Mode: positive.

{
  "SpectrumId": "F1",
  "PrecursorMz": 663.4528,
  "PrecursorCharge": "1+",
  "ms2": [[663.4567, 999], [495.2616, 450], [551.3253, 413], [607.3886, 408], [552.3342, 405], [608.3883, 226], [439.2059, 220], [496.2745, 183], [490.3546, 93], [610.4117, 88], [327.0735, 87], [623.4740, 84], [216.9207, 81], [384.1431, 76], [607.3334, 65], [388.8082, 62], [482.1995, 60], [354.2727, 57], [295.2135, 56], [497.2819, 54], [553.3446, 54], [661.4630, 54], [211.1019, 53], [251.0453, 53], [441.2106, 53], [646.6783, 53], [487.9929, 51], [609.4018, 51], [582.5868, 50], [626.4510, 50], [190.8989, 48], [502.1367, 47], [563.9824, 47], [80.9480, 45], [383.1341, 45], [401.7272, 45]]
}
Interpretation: Assigned ions: 607.3886 C38H56O4P+, 553.3446 C34H50O4P+, 551.3253 C34H48O4P+, 497.2819 C30H42O4P+, 495.2616 C30H40O4P+, 439.2059 C26H32O4P+. The ion is C42H64O4P+. Likely class: Organic phosphoric acids and derivatives. Estimated probability 0.99. Observed at 378 s.

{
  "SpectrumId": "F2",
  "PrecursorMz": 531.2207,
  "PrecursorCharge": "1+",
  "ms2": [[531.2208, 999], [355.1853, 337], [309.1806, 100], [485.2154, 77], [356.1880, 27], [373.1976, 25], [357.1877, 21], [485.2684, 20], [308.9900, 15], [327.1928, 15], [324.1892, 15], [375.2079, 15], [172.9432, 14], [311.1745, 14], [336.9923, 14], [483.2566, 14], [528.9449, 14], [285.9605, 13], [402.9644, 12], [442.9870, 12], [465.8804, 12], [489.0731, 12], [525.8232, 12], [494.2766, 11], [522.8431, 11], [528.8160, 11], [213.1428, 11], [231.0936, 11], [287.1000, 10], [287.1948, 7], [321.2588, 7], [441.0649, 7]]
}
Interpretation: Peaks explained: 485.2154 C25H34NaO8+, 355.1853 C20H28NaO4+, 309.1806 C19H26NaO2+. The ion is C26H36NaO10+. Estimated probability 0.97. Observed at 229 s.

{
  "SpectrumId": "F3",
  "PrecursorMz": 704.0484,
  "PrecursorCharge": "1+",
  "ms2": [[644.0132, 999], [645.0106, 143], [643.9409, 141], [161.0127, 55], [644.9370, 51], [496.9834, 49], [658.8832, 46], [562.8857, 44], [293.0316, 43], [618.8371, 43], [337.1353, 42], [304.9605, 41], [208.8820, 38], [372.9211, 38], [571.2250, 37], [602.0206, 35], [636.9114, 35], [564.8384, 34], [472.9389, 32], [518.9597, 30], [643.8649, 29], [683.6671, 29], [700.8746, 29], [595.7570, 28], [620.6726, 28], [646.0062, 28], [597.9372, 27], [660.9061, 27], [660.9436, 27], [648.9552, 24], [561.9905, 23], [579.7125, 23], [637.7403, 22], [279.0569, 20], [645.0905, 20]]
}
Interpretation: C18H21F3N3O23+ fits the precursor and fragments; [M+H]+ of C18H20F3N3O23. Structure not assigned. Observed at 73 s.

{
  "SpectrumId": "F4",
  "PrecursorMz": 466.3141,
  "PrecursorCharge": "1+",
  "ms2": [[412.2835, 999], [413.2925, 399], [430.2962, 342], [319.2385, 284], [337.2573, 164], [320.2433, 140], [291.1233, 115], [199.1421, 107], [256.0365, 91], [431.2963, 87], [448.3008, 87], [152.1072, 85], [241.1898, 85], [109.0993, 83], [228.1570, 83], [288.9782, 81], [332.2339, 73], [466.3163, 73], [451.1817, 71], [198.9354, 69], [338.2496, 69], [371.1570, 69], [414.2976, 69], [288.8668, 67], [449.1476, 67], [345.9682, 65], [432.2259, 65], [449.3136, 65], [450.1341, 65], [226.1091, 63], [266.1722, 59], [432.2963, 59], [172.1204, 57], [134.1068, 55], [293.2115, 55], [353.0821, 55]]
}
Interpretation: Peaks explained: 430.2962 C26H40NO4+, 412.2835 C26H38NO3+, 337.2573 C17H37O6+, 319.2385 C24H31+. The ion is C26H44NO6+. Likely class: Steroids and steroid derivatives. Estimated probability 0.99. Observed at 206 s.
Ranked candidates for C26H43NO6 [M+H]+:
  glycocholic acid, CC(CCC(=O)NCC(=O)O)C1CCC2C3C(O)CC4CC(O)CCC4(C)C3CC(O)C12C (0.11)
  glycohyocholic acid, CC(CCC(=O)NCC(=O)O)C1CCC2C3C(O)C(O)C4CC(O)CCC4(C)C3CCC12C (0.08)
  CC(CCC(=O)NCC(=O)O)C1CCC2C3(O)CCC4CC(O)CCC4(C)C3CC(O)C12C (0.05)
  CC(CCC(=O)NCC(=O)O)C1CCC2C3CC(O)C4(O)CC(O)CCC4(C)C3CCC12C (0.03)
  other (0.73)

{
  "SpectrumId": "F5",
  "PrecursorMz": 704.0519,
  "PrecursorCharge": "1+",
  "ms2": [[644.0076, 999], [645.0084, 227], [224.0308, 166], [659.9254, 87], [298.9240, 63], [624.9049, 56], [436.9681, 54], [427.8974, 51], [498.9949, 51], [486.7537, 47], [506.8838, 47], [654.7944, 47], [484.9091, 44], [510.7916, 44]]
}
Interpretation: C18H21F3N3O23+ fits the precursor and fragments; [M+H]+ of C18H20F3N3O23. Structure not assigned. Observed at 127 s.

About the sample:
Sample origin: Homo sapiens
Acquired on: maXis
Preparation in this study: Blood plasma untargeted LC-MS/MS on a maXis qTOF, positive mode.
Material: blood plasma
Time: 300 min after dosing
Clinical group: before antibiotics
Method: LC-MS/MS positive mode maXis
Treatment: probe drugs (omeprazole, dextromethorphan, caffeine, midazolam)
Project: INN - Drug Metabolism Blood
Keywords: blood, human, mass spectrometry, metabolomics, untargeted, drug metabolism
